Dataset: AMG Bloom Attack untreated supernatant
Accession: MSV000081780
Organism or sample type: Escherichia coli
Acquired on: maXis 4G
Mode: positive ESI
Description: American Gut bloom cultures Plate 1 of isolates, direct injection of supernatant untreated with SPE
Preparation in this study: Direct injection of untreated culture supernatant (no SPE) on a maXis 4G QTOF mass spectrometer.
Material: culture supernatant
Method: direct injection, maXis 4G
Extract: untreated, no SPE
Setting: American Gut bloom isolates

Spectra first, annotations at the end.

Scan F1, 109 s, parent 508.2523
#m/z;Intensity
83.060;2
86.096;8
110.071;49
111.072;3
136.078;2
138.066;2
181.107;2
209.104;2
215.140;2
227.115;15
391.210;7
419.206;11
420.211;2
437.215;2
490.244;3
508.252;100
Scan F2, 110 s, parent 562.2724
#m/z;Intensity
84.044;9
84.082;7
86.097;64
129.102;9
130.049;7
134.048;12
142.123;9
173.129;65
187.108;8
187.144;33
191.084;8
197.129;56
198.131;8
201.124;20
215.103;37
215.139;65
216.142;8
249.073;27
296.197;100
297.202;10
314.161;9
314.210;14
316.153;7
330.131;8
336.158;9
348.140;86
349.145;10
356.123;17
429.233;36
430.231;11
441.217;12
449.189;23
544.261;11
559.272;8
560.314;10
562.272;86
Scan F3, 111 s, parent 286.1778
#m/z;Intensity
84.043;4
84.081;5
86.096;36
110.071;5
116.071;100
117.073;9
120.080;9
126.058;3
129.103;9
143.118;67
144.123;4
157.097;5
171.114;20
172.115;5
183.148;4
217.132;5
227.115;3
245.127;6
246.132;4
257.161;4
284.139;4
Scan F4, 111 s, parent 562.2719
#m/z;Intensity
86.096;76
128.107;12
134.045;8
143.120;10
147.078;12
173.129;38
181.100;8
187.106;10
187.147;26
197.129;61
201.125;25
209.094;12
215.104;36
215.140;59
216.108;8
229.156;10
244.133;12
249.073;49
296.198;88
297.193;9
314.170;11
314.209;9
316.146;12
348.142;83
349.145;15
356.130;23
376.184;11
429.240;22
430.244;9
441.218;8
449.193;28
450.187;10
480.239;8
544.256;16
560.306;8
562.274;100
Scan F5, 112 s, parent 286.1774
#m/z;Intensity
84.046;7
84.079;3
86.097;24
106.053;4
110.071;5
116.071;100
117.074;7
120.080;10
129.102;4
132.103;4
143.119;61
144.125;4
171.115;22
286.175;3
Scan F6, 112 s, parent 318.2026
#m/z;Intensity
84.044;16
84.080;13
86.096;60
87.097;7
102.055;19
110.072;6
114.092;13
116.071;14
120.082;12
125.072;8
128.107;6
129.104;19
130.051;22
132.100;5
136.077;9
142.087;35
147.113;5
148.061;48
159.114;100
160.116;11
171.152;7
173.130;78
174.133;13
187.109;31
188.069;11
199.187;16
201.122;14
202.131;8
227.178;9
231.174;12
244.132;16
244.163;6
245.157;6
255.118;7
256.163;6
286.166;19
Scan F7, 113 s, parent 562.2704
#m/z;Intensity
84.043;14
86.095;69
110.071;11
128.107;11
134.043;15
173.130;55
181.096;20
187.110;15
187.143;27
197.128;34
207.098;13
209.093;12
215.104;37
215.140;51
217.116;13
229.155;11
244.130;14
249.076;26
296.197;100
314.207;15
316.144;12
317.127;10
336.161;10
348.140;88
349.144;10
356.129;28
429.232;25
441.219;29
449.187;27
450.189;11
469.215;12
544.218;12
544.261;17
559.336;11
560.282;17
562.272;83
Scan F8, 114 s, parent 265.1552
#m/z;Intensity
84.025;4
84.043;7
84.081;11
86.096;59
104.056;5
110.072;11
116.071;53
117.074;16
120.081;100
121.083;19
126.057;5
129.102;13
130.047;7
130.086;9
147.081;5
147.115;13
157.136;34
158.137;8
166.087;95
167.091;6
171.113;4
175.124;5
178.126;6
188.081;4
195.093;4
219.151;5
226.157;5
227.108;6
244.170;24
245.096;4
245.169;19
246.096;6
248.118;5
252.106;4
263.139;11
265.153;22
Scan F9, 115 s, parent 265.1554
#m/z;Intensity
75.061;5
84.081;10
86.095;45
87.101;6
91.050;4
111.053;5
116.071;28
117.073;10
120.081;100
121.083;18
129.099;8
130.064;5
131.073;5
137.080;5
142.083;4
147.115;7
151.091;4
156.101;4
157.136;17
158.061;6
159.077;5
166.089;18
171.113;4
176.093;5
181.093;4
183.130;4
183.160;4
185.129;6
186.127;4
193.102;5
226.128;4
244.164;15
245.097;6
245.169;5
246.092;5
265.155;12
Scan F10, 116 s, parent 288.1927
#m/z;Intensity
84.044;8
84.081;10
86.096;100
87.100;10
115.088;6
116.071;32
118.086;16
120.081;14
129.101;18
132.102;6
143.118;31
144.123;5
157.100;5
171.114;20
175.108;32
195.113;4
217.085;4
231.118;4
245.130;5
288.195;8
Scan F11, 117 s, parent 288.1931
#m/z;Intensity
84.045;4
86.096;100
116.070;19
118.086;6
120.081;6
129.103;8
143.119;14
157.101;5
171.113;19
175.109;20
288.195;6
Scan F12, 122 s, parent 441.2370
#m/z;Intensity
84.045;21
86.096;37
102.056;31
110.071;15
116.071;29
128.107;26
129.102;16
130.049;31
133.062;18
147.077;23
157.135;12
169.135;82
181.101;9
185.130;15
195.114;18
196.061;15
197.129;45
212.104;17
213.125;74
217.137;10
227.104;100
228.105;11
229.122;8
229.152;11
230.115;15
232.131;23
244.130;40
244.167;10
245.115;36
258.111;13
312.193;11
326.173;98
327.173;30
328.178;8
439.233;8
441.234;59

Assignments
F1 (508.2523): Likely formula C22H33N7O7 ([M+H]+, ion C22H34N7O7+). Class: Polypeptides.
Annotated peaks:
- 83.060 C4H7N2+
- 86.096 C5H12N+
- 110.071 C5H8N3+
- 209.104 C9H13N4O2+
- 227.115 C9H15N4O3+
- 391.210 C18H27N6O4+
- 419.206 C19H27N6O5+ (loss of C3H7NO2)
- 490.244 C22H32N7O6+ (loss of H2O)
- 508.252 C22H34N7O7+ (precursor)
Chance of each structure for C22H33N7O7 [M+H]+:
- CCC(C)C(NC(=O)CNC(=O)C1CCC(=O)N1)C(=O)NC(Cc1cnc[nH]1)C(=O)NC(C)C(=O)O (in silico), p=0.21
- not listed, p=0.79
F2 (562.2724): Likely formula C23H39N5O11 ([M+H]+, ion C23H40N5O11+). Class: Carboxylic acids and derivatives.
Annotated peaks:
- 84.044 C4H6NO+
- 84.082 C5H10N+
- 86.097 C5H12N+
- 129.102 C6H13N2O+
- 134.048 C7H6N2O+•
- 142.123 C8H16NO+
- 173.129 C8H17N2O2+
- 187.108 C8H15N2O3+
- 187.144 C9H19N2O2+
- 197.129 C10H17N2O2+
- 201.124 C9H17N2O3+
- 215.103 C9H15N2O4+
- 215.139 C10H19N2O3+
- 249.073 C8H13N2O7+
- 296.197 C15H26N3O3+
- 314.161 C15H24NO6+
- 336.158 C21H22NO3+
- 348.140 C13H22N3O8+
- 356.123 C15H20N2O8+•
- 430.231 C18H32N5O7+
- 441.217 C16H33N4O10+
- 449.189 C17H29N4O10+
- 544.261 C23H38N5O10+ (loss of H2O)
- 562.272 C23H40N5O11+ (precursor)
F3 (286.1778): Likely formula C13H23N3O4 ([M+H]+, ion C13H24N3O4+). Class: Carboxylic acids and derivatives.
Annotated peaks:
- 84.081 C5H10N+
- 86.096 C5H12N+
- 110.071 C5H8N3+
- 116.071 C5H10NO2+
- 129.103 C6H13N2O+
- 143.118 C7H15N2O+
- 157.097 C7H13N2O2+
Chance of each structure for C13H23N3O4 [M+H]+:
- Gly-Leu-Pro, CC(C)CC(NC(=O)CN)C(=O)N1CCCC1C(=O)O, p=0.26
- Gly-Ile-Pro, CCC(C)C(NC(=O)CN)C(=O)N1CCCC1C(=O)O, p=0.11
- CC(C)CC(N)C(=O)NCC(=O)N1CCCC1C(=O)O, p=0.05
- not listed, p=0.58
F4 (562.2719): Likely formula C23H39N5O11 ([M+H]+, ion C23H40N5O11+). Class: Carboxylic acids and derivatives. Confidence 0.96.
Annotated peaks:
- 86.096 C5H12N+
- 128.107 C7H14NO+
- 134.045 C4H8NO4+
- 173.129 C8H17N2O2+
- 197.129 C10H17N2O2+
- 201.125 C12H15N3+•
- 209.094 C13H11N3+•
- 215.104 C9H15N2O4+
- 215.140 C10H19N2O3+
- 229.156 C11H21N2O3+
- 244.133 C15H18NO2+
- 249.073 C8H13N2O7+
- 296.198 C15H26N3O3+
- 314.170 C14H24N3O5+
- 316.146 C8H22N5O8+
- 356.130 C11H22N3O10+
- 429.240 C22H31N5O4+•
- 441.218 C16H33N4O10+
- 449.193 C22H29N2O8+
- 450.187 C21H28N3O8+
- 562.274 C23H40N5O11+ (precursor)
F5 (286.1774): Likely formula C13H23N3O4 ([M+H]+, ion C13H24N3O4+). Class: Carboxylic acids and derivatives.
Annotated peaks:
- 86.097 C5H12N+
- 110.071 C5H8N3+
- 116.071 C5H10NO2+
- 120.080 C8H10N+
- 129.102 C6H13N2O+
- 143.119 C7H15N2O+
- 286.175 C13H24N3O4+ (precursor)
Chance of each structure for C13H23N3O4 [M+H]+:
- Gly-Leu-Pro, CC(C)CC(NC(=O)CN)C(=O)N1CCCC1C(=O)O, p=0.26
- Gly-Ile-Pro, CCC(C)C(NC(=O)CN)C(=O)N1CCCC1C(=O)O, p=0.11
- CC(C)CC(N)C(=O)NCC(=O)N1CCCC1C(=O)O, p=0.05
- not listed, p=0.58
F6 (318.2026): Likely formula C14H27N3O5 ([M+H]+, ion C14H28N3O5+).
Annotated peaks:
- 84.044 C4H6NO+
- 86.096 C5H12N+
- 102.055 C4H8NO2+
- 110.072 C5H8N3+
- 114.092 C6H12NO+
- 116.071 C5H10NO2+
- 128.107 C7H14NO+
- 147.113 C6H15N2O2+
- 148.061 C5H10NO4+
- 159.114 C7H15N2O2+
- 187.109 C8H15N2O3+
F7 (562.2704): Likely formula C23H39N5O11 ([M+H]+, ion C23H40N5O11+). Class: Carboxylic acids and derivatives.
Annotated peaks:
- 110.071 C5H8N3+
- 128.107 C7H14NO+
- 173.130 C8H17N2O2+
- 187.110 C11H13N3+•
- 187.143 C9H19N2O2+
- 197.128 C10H17N2O2+
- 207.098 C7H15N2O5+
- 209.093 C10H13N2O3+
- 215.104 C9H15N2O4+
- 215.140 C10H19N2O3+
- 229.155 C11H21N2O3+
- 244.130 C10H18N3O4+
- 296.197 C15H26N3O3+
- 314.207 C15H28N3O4+
- 336.161 C21H22NO3+
- 348.140 C13H22N3O8+
- 356.129 C11H22N3O10+
- 429.232 C18H37O11+
- 441.219 C16H33N4O10+
- 449.187 C17H29N4O10+
- 469.215 C17H33N4O11+ (loss of C6H7N)
- 544.261 C23H38N5O10+ (loss of H2O)
- 562.272 C23H40N5O11+ (precursor)
F8 (265.1552): Likely formula C14H20N2O3 ([M+H]+, ion C14H21N2O3+). Class: Carboxylic acids and derivatives. Confidence 0.93.
Annotated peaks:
- 84.081 C5H10N+
- 86.096 C5H12N+
- 116.071 C5H10NO2+
- 120.081 C8H10N+
- 129.102 C6H13N2O+
- 130.086 C6H12NO2+
- 147.081 C10H11O+
- 166.087 C9H12NO2+ (loss of C5H9NO)
- 171.113 C8H15N2O2+ (loss of C6H6O)
- 175.124 C11H15N2+ (loss of C3H6O3)
- 219.151 C13H19N2O+ (loss of CH2O2)
- 265.153 C14H21N2O3+ (precursor)
Chance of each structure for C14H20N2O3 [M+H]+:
- Valylphenylalanine, CC(C)C(N)C(=O)NC(Cc1ccccc1)C(=O)O, p=0.30
- not listed, p=0.70
F9 (265.1554): Likely formula C14H20N2O3 ([M+H]+, ion C14H21N2O3+). Class: Carboxylic acids and derivatives. Confidence 0.91.
Annotated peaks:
- 84.081 C5H10N+
- 91.050 C2H7N2O2+
- 116.071 C5H10NO2+
- 120.081 C8H10N+
- 130.064 C9H8N+
- 159.077 C6H11N2O3+
- 171.113 C8H15N2O2+ (loss of C6H6O)
- 185.129 C9H17N2O2+ (loss of C5H4O)
- 186.127 C13H16N+ (loss of CH5NO3)
- 265.155 C14H21N2O3+ (precursor)
F10 (288.1927): Likely formula C13H25N3O4 ([M+H]+, ion C13H26N3O4+). Class: Polypeptides. Confidence 0.96.
Annotated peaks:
- 84.044 C4H6NO+
- 84.081 C5H10N+
- 86.096 C5H12N+
- 115.088 C5H11N2O+
- 116.071 C5H10NO2+
- 118.086 C5H12NO2+
- 120.081 C8H10N+
- 132.102 C6H14NO2+
- 143.118 C7H15N2O+
- 157.100 C12H13+
- 175.108 C7H15N2O3+
- 195.113 C10H15N2O2+ (loss of C3H11NO2)
- 288.195 C13H26N3O4+ (precursor)
Chance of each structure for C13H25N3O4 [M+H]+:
- Leu-Gly-Val, CC(C)CC(N)C(=O)NCC(=O)NC(C(=O)O)C(C)C, p=0.28
- Ile-Gly-Val, CCC(C)C(N)C(=O)NCC(=O)NC(C(=O)O)C(C)C, p=0.17
- not listed, p=0.55
F11 (288.1931): Likely formula C13H25N3O4 ([M+H]+, ion C13H26N3O4+). Class: Polypeptides.
Annotated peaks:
- 84.045 C4H6NO+
- 86.096 C5H12N+
- 116.070 C5H10NO2+
- 118.086 C5H12NO2+
- 120.081 C8H10N+
- 129.103 C6H13N2O+
- 143.119 C7H15N2O+
- 157.101 C12H13+
- 171.113 C8H15N2O2+
- 175.109 C7H15N2O3+
- 288.195 C13H26N3O4+ (precursor)
Chance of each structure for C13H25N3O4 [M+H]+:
- Leu-Gly-Val, CC(C)CC(N)C(=O)NCC(=O)NC(C(=O)O)C(C)C, p=0.28
- Ile-Gly-Val, CCC(C)C(N)C(=O)NCC(=O)NC(C(=O)O)C(C)C, p=0.17
- not listed, p=0.55
F12 (441.2370): Likely formula C20H32N4O7 ([M+H]+, ion C20H33N4O7+).
Annotated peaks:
- 84.045 C4H6NO+
- 86.096 C5H12N+
- 110.071 C5H8N3+
- 116.071 C5H10NO2+
- 128.107 C7H14NO+
- 129.102 C6H13N2O+
- 130.049 C5H8NO3+
- 133.062 C4H9N2O3+
- 147.077 C5H11N2O3+
- 181.101 C14H13+
- 195.114 C10H15N2O2+
- 196.061 C9H10NO4+
- 197.129 C10H17N2O2+
- 213.125 C10H17N2O3+
- 227.104 C10H15N2O4+
- 229.122 C15H17O2+
- 244.130 C10H18N3O4+
- 245.115 C10H17N2O5+
- 258.111 C12H18O6+•
- 312.193 C15H26N3O4+
